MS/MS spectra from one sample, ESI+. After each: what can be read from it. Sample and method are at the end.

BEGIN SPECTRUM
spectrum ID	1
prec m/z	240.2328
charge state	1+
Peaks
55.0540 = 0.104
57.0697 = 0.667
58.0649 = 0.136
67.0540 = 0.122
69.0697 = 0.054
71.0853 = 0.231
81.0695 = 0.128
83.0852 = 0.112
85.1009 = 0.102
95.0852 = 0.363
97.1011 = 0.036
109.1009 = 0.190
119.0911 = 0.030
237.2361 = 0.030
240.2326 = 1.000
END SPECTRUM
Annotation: The ion is C15H30NO+. Confidence 1.00. Retention time: 8.4 min.
Peaks: 240.2326 C15H30NO+ (precursor); 109.1009 C8H13+; 97.1011 C7H13+; 95.0852 C7H11+; 85.1009 C6H13+; 83.0852 C6H11+; 81.0695 C6H9+; 71.0853 C5H11+; 69.0697 C5H9+; 67.0540 C5H7+; 58.0649 C3H8N+; 57.0697 C4H9+; 55.0540 C4H7+

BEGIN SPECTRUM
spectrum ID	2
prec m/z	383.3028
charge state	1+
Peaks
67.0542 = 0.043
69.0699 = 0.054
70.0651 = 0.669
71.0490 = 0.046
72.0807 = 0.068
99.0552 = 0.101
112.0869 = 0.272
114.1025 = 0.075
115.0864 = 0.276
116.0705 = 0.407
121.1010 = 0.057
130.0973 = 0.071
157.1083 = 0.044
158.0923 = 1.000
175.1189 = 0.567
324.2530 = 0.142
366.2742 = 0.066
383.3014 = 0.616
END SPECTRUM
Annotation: Ion C20H39N4O3+, likely [M+H]+ of C20H38N4O3; structure open. Class: Carboxylic acids and derivatives. Confidence 0.96. Retention time: 8.5 min.
Peaks: 383.3014 C20H39N4O3+ (precursor); 366.2742 C20H36N3O3+; 324.2530 C19H34NO3+; 175.1189 C6H15N4O2+; 158.0923 C6H12N3O2+; 157.1083 C6H13N4O+; 130.0973 C5H12N3O+; 121.1010 C9H13+; 116.0705 C5H10NO2+; 115.0864 C5H11N2O+; 114.1025 C5H12N3+; 112.0869 C5H10N3+; 99.0552 C4H7N2O+; 72.0807 C4H10N+; 71.0490 C4H7O+; 70.0651 C4H8N+; 69.0699 C5H9+; 67.0542 C5H7+

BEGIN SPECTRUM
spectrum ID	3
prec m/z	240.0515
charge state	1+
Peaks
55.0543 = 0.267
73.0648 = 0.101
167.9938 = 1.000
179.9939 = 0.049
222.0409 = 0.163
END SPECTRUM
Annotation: Ion C11H14NOS2+, likely [M+H]+ of C11H13NOS2; structure open. Class: Benzothiazoles. Confidence 0.97. Retention time: 8.6 min.
Structure candidates for C11H13NOS2 [M+H]+, most likely first: 3-(1,3-benzothiazol-2-ylsulfanyl)butan-2-ol, CC(O)C(C)Sc1nc2ccccc2s1 0.23; 1-(1,3-benzothiazol-2-ylsulfanyl)butan-2-ol, CCC(O)CSc1nc2ccccc2s1 0.16; 4-(1,3-benzothiazol-2-ylsulfanyl)butan-2-ol, CC(O)CCSc1nc2ccccc2s1 0.05; none of these 0.56
Peaks: 222.0409 C11H12NS2+; 179.9939 C8H6NS2+; 167.9938 C7H6NS2+; 73.0648 C4H9O+; 55.0543 C4H7+

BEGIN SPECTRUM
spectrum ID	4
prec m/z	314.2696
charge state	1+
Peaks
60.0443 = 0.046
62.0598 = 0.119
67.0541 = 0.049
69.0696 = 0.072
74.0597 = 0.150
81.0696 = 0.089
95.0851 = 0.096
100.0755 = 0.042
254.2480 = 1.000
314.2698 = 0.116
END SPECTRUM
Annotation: The ion is C18H36NO3+. Confidence 0.98. Retention time: 8.6 min.
Peaks: 314.2698 C18H36NO3+ (precursor); 254.2480 C16H32NO+; 100.0755 C5H10NO+; 95.0851 C7H11+; 81.0696 C6H9+; 74.0597 C3H8NO+; 69.0696 C5H9+; 67.0541 C5H7+; 62.0598 C2H8NO+; 60.0443 C2H6NO+

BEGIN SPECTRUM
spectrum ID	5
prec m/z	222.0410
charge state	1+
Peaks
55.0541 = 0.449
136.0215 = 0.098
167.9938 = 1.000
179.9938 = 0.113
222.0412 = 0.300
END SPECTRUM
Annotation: The ion is C11H12NS2+. Class: Benzothiazoles. Confidence 0.97. Retention time: 8.6 min.
Peaks: 222.0412 C11H12NS2+ (precursor); 179.9938 C8H6NS2+; 167.9938 C7H6NS2+; 136.0215 C7H6NS+; 55.0541 C4H7+

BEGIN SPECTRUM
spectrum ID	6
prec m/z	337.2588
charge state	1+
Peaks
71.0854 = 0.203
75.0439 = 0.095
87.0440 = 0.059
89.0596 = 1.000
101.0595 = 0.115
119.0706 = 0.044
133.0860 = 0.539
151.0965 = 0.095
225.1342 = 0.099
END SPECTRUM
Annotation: Ion C17H37O6+, likely [M+H]+ of C17H36O6; structure open. Class: Glycerolipids. Confidence 0.99. Retention time: 8.7 min.
Structure candidates for C17H36O6 [M+H]+, most likely first: CCCCC(CC)COCC(O)COCCOCCOCCO (in silico) 0.12; CCCCCCCCOCC(O)COCCOCCOCCO (in silico) 0.06; none of these 0.82
Peaks: 151.0965 C6H15O4+; 133.0860 C6H13O3+; 119.0706 C5H11O3+; 101.0595 C5H9O2+; 89.0596 C4H9O2+; 87.0440 C4H7O2+; 75.0439 C3H7O2+; 71.0854 C5H11+

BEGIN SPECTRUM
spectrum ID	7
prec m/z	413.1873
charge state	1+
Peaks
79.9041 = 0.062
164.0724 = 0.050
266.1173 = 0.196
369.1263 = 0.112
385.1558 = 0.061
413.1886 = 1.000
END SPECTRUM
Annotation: Not annotated. Retention time: 8.7 min.

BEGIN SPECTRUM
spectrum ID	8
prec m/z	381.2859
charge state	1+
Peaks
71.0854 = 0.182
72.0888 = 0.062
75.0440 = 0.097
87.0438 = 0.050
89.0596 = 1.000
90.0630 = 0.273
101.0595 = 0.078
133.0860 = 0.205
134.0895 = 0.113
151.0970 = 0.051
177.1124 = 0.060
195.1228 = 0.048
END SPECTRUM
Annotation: Ion C19H41O7+, likely [M+H]+ of C19H40O7; structure open. Class: Glycerolipids. Confidence 0.95. Retention time: 8.7 min.
Structure candidates for C19H40O7 [M+H]+, most likely first: CCCCC(CC)COCC(O)COCCOCCOCCOCCO (in silico) 0.14; CCCCCCCCOCC(O)COCCOCCOCCOCCO (in silico) 0.05; none of these 0.81
Peaks: 195.1228 C8H19O5+; 177.1124 C8H17O4+; 151.0970 C6H15O4+; 133.0860 C6H13O3+; 101.0595 C5H9O2+; 89.0596 C4H9O2+; 87.0438 C4H7O2+; 75.0440 C3H7O2+; 71.0854 C5H11+

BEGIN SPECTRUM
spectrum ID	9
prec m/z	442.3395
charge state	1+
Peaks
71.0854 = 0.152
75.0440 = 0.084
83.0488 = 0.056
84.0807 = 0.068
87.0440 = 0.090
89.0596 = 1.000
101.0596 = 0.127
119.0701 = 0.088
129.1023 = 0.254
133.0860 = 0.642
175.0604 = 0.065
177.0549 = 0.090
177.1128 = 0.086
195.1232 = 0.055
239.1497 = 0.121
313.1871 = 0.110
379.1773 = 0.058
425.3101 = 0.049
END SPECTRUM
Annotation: Ion C21H48NO8+, likely [M+NH4]+ of C21H44O8; structure open. Class: Glycerolipids. Confidence 0.97. Retention time: 8.8 min.
Structure candidates for C21H44O8 [M+NH4]+, most likely first: CCCCC(CC)COCC(O)COCCOCCOCCOCCOCCO (in silico) 0.15; CCCCCCCCOCC(O)COCCOCCOCCOCCOCCO (in silico) 0.04; none of these 0.81
Peaks: 425.3101 C21H45O8+; 239.1497 C10H23O6+; 195.1232 C8H19O5+; 177.1128 C8H17O4+; 175.0604 C7H11O5+; 133.0860 C6H13O3+; 119.0701 C5H11O3+; 101.0596 C5H9O2+; 89.0596 C4H9O2+; 87.0440 C4H7O2+; 83.0488 C5H7O+; 75.0440 C3H7O2+; 71.0854 C5H11+

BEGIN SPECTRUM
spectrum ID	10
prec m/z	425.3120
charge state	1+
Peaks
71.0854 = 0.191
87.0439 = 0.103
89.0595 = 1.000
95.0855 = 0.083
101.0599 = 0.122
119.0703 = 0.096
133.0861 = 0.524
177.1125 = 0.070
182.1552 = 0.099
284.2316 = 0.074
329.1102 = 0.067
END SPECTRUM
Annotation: Ion C21H45O8+, likely [M+H]+ of C21H44O8; structure open. Class: Glycerolipids. Confidence 0.97. Retention time: 8.8 min.
Structure candidates for C21H44O8 [M+H]+, most likely first: CCCCCCCCOCC(O)COCCOCCOCCOCCOCCO (in silico) 0.09; CCCCC(CC)COCC(O)COCCOCCOCCOCCOCCO (in silico) 0.04; none of these 0.87
Peaks: 177.1125 C8H17O4+; 133.0861 C6H13O3+; 119.0703 C5H11O3+; 101.0599 C5H9O2+; 95.0855 C7H11+; 89.0595 C4H9O2+; 87.0439 C4H7O2+; 71.0854 C5H11+

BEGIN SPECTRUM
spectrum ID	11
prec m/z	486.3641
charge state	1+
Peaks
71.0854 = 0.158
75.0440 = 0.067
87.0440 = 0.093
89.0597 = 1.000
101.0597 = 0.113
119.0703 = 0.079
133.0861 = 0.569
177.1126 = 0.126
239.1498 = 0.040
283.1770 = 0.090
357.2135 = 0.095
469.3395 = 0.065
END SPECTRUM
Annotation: Ion C23H52NO9+, likely [M+NH4]+ of C23H48O9; structure open. Class: Glycerolipids. Confidence 0.93. Retention time: 8.8 min.
Structure candidates for C23H48O9 [M+NH4]+, most likely first: CCCCC(CC)COCC(O)COCCOCCOCCOCCOCCOCCO (in silico) 0.16; CCCCCCCCOCC(O)COCCOCCOCCOCCOCCOCCO (in silico) 0.04; none of these 0.80
Peaks: 239.1498 C10H23O6+; 177.1126 C8H17O4+; 133.0861 C6H13O3+; 119.0703 C5H11O3+; 101.0597 C5H9O2+; 89.0597 C4H9O2+; 87.0440 C4H7O2+; 75.0440 C3H7O2+; 71.0854 C5H11+

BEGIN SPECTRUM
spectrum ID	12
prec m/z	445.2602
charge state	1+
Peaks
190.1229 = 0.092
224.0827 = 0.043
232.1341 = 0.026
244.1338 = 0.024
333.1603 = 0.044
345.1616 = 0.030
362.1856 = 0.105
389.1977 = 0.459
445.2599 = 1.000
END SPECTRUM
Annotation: The ion is C27H33N4O2+. Confidence 0.95. Retention time: 8.8 min.
Peaks: 445.2599 C27H33N4O2+ (precursor); 389.1977 C23H25N4O2+; 362.1856 C22H24N3O2+; 333.1603 C21H21N2O2+; 244.1338 C15H18NO2+; 232.1341 C14H18NO2+; 190.1229 C12H16NO+

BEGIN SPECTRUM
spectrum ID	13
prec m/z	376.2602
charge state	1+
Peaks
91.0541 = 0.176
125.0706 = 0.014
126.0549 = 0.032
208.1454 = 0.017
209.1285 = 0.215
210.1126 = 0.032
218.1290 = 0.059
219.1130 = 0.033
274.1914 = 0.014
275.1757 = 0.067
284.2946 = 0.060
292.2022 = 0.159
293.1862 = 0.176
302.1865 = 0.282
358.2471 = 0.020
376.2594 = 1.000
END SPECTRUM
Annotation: The ion is C21H34N3O3+. Confidence 0.96. Retention time: 8.9 min.
Peaks: 376.2594 C21H34N3O3+ (precursor); 302.1865 C17H24N3O2+; 293.1862 C16H25N2O3+; 292.2022 C16H26N3O2+; 275.1757 C16H23N2O2+; 274.1914 C16H24N3O+; 219.1130 C12H15N2O2+; 218.1290 C12H16N3O+; 210.1126 C11H16NO3+; 209.1285 C11H17N2O2+; 126.0549 C6H8NO2+; 125.0706 C6H9N2O+; 91.0541 C7H7+

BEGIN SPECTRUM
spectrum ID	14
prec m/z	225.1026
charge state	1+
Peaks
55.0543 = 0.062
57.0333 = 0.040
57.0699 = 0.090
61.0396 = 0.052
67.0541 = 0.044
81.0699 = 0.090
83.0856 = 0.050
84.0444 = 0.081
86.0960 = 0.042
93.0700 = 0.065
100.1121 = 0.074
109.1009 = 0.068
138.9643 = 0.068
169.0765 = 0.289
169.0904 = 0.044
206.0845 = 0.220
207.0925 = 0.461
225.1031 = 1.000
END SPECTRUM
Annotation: The ion is C14H13N2O+. Confidence 1.00. Retention time: 8.9 min.
Peaks: 225.1031 C14H13N2O+ (precursor); 207.0925 C14H11N2+; 206.0845 C14H10N2+•; 169.0765 C11H9N2+; 93.0700 C7H9+; 84.0444 C4H6NO+; 81.0699 C6H9+; 67.0541 C5H7+; 57.0333 C3H5O+; 55.0543 C4H7+

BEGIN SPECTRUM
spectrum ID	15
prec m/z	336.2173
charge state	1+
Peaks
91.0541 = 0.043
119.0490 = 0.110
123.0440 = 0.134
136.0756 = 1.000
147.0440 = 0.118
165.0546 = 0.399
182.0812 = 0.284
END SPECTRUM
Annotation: [M+H]+, C19H29NO4, CCCCCCCCCC(=O)NC(Cc1ccc(O)cc1)C(=O)O, C10:0 N-Acyl Tyrosine [level 2]. Compound class: Organic acids and derivatives > Carboxylic acids and derivatives. Retention time: 8.9 min.
Peaks: 182.0812 C9H12NO3+; 165.0546 C9H9O3+; 147.0440 C9H7O2+; 136.0756 C8H10NO+ tyrosine immonium; 123.0440 C7H7O2+; 119.0490 C8H7O+; 91.0541 C7H7+ benzyl/tropylium

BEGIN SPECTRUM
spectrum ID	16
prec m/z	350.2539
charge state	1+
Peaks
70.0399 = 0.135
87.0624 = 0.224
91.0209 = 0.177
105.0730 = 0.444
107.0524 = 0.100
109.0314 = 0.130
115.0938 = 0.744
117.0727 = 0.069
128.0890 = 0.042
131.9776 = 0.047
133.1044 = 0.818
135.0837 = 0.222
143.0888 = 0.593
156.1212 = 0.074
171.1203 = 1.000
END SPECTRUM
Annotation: Not annotated. Retention time: 8.9 min.

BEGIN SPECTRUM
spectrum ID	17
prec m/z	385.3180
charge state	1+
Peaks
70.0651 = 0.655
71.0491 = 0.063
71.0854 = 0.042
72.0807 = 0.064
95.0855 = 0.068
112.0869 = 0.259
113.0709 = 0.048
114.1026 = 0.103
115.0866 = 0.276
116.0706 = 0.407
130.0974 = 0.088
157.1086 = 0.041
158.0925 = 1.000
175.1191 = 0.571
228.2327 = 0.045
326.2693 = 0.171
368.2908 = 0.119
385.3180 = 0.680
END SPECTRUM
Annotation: C14:0 N-Acyl Arginine, C20H40N4O3, [M+H]+, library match (level 2). SMILES CCCCCCCCCCCCCC(=O)NC(CCCN=C(N)N)C(=O)O Chain isomers are possible. Retention time: 8.9 min.
Peaks: 385.3180 C20H41N4O3+ (precursor); 368.2908 C20H38N3O3+; 326.2693 C19H36NO3+; 228.2327 C14H30NO+; 175.1191 C6H15N4O2+; 158.0925 C6H12N3O2+; 157.1086 C6H13N4O+; 130.0974 C5H12N3O+; 116.0706 C5H10NO2+; 115.0866 C5H11N2O+; 114.1026 C5H12N3+; 113.0709 C5H9N2O+; 112.0869 C5H10N3+; 95.0855 C7H11+; 72.0807 C4H10N+; 71.0854 C5H11+; 71.0491 C4H7O+; 70.0651 C4H8N+

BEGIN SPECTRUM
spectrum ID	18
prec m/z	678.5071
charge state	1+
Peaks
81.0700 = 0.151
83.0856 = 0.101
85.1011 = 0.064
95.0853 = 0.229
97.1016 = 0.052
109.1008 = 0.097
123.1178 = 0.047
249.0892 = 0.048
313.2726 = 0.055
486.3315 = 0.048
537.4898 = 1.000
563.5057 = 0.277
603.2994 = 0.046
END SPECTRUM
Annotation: [M+H]+ of PE 31:0, C36H72NO8P (rule-based lipid annotation). Retention time: 8.9 min.
Peaks: 313.2726 C19H37O3+; 249.0892 C10H18O5P+; 123.1178 C9H15+; 109.1008 C8H13+; 97.1016 C7H13+; 95.0853 C7H11+; 85.1011 C6H13+; 83.0856 C6H11+; 81.0700 C6H9+

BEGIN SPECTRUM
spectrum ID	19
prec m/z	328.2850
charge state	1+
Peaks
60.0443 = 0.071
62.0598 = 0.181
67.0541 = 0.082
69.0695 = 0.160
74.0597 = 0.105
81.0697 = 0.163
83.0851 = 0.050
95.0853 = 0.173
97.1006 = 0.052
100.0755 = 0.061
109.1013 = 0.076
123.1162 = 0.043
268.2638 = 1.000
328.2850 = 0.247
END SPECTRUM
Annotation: The ion is C19H38NO3+. Confidence 0.98. Retention time: 8.9 min.
Peaks: 328.2850 C19H38NO3+ (precursor); 268.2638 C17H34NO+; 123.1162 C9H15+; 109.1013 C8H13+; 100.0755 C5H10NO+; 97.1006 C7H13+; 95.0853 C7H11+; 83.0851 C6H11+; 81.0697 C6H9+; 74.0597 C3H8NO+; 69.0695 C5H9+; 67.0541 C5H7+; 62.0598 C2H8NO+; 60.0443 C2H6NO+

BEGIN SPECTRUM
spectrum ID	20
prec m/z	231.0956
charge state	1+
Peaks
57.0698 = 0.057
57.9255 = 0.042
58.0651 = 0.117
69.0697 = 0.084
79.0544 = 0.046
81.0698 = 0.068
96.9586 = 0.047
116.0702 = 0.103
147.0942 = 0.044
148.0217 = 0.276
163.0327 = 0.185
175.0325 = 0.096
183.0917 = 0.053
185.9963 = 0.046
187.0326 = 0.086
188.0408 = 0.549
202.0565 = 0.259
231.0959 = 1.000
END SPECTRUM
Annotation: Best ion formula, uncertain: C13H15N2S+. Confidence 0.87. Retention time: 9.0 min.
Peaks: 231.0959 C13H15N2S+ (precursor); 202.0565 C11H10N2S+•; 188.0408 C10H8N2S+•; 187.0326 C10H7N2S+; 183.0917 C12H11N2+; 175.0325 C9H7N2S+; 163.0327 C8H7N2S+; 148.0217 C8H6NS+; 81.0698 C6H9+; 79.0544 C6H7+; 69.0697 C5H9+; 58.0651 C3H8N+; 57.0698 C4H9+

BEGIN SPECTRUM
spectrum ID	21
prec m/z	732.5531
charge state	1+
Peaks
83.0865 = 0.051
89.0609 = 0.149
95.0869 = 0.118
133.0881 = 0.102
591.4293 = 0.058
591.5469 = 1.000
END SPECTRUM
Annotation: No confident match or formula. Retention time: 9.1 min.

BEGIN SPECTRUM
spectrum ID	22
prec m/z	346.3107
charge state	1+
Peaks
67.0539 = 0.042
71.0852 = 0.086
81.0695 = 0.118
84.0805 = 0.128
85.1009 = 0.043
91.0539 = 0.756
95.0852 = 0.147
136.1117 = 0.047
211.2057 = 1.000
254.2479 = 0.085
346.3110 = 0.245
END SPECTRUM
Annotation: Ion C23H40NO+, likely [M]+ of C23H40NO; structure open. Confidence 0.76. Retention time: 9.1 min.
Structure candidates for C23H40NO [M]+, most likely first: CCCCCCCCCC(=O)CCCC[N+](C)(C)Cc1ccccc1 (in silico) 0.19; none of these 0.81
Peaks: 346.3110 C23H40NO+ (precursor); 254.2479 C16H32NO+; 211.2057 C14H27O+; 136.1117 C9H14N+; 95.0852 C7H11+; 91.0539 C7H7+; 85.1009 C6H13+; 84.0805 C5H10N+; 81.0695 C6H9+; 71.0852 C5H11+; 67.0539 C5H7+

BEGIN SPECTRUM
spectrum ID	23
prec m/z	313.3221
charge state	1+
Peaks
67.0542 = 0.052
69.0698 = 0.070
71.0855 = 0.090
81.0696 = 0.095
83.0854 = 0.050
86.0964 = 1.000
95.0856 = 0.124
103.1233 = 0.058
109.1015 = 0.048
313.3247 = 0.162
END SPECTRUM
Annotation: Level 3: C19H40N2O | [M+H]+ | CCCCCCCCCCCCCC(=O)NCCCCCN or isomer The spectrum does not place double bonds or branches. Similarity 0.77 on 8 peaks. Retention time: 9.1 min.
Peaks: 313.3247 C19H41N2O+ (precursor); 109.1015 C8H13+; 103.1233 C5H15N2+; 95.0856 C7H11+; 86.0964 C5H12N+; 81.0696 C6H9+; 71.0855 C5H11+; 69.0698 C5H9+

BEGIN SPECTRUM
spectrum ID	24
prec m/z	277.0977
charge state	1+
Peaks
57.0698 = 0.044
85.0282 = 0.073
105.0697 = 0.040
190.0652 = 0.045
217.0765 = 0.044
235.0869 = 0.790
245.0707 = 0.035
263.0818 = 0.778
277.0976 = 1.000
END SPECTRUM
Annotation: Ion C17H13N2O2+, likely [M+H]+ of C17H12N2O2; structure open. Confidence 0.80. Retention time: 9.2 min.
Peaks: 277.0976 C17H13N2O2+ (precursor); 263.0818 C16H11N2O2+; 245.0707 C16H9N2O+; 235.0869 C15H11N2O+; 217.0765 C15H9N2+; 190.0652 C14H8N+; 85.0282 C4H5O2+

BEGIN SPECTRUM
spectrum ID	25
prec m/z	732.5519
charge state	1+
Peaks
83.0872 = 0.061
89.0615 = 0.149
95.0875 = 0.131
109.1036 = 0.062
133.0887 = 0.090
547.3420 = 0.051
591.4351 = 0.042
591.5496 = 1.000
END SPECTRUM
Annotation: Unknown. Retention time: 9.2 min.

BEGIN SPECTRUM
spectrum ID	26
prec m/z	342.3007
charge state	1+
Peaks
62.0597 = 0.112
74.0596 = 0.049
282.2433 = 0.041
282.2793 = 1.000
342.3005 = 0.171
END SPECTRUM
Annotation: Ion C20H40NO3+, likely [M+H]+ of C20H39NO3; structure open. Confidence 0.93. Retention time: 9.2 min.
Peaks: 342.3005 C20H40NO3+ (precursor); 282.2793 C18H36NO+; 282.2433 C17H32NO2+; 74.0596 C3H8NO+; 62.0597 C2H8NO+

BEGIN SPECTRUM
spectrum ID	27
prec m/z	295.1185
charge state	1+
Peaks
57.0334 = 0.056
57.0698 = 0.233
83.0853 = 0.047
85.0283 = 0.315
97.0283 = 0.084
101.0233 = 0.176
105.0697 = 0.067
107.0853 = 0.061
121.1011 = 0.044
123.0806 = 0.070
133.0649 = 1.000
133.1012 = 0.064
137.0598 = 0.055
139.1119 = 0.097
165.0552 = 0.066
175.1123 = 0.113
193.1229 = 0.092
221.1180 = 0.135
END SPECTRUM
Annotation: The ion is C15H19O6+. Possibly formed in the source. Confidence 0.99. Retention time: 9.2 min.
Peaks: 221.1180 C13H17O3+; 193.1229 C12H17O2+; 175.1123 C12H15O+; 165.0552 C9H9O3+; 139.1119 C9H15O+; 137.0598 C8H9O2+; 133.1012 C10H13+; 133.0649 C9H9O+; 123.0806 C8H11O+; 121.1011 C9H13+; 107.0853 C8H11+; 105.0697 C8H9+; 101.0233 C4H5O3+; 97.0283 C5H5O2+; 85.0283 C4H5O2+; 83.0853 C6H11+; 57.0698 C4H9+; 57.0334 C3H5O+

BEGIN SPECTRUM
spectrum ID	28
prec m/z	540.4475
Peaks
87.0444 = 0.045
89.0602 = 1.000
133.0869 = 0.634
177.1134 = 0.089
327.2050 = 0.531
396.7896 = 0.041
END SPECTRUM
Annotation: Unknown. Retention time: 9.2 min.

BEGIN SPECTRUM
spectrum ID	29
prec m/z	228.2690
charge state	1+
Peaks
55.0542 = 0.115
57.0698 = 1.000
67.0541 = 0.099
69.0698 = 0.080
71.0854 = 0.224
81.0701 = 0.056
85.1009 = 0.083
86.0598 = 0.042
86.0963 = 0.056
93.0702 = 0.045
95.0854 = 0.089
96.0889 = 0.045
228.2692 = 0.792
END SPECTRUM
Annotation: The ion is C15H34N+. Class: Organonitrogen compounds. Confidence 1.00. Retention time: 9.3 min.
Peaks: 228.2692 C15H34N+ (precursor); 86.0963 C5H12N+; 85.1009 C6H13+; 71.0854 C5H11+; 69.0698 C5H9+; 57.0698 C4H9+; 55.0542 C4H7+

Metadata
Organism or sample type: Escherichia coli
MS platform: Orbitrap ID-X
Study design: Lasso peptide biosynthetic gene clusters were expressed in heterologous hosts (Burkholderia, Escherichia coli, Streptomyces coelicolor). Cultures were grown in different media and extracted with several methods, with empty-vector strains as controls.
Method: Orbitrap ID-X LC-MS/MS
Medium: LB
Extract: methanol pellet extraction
Dataset: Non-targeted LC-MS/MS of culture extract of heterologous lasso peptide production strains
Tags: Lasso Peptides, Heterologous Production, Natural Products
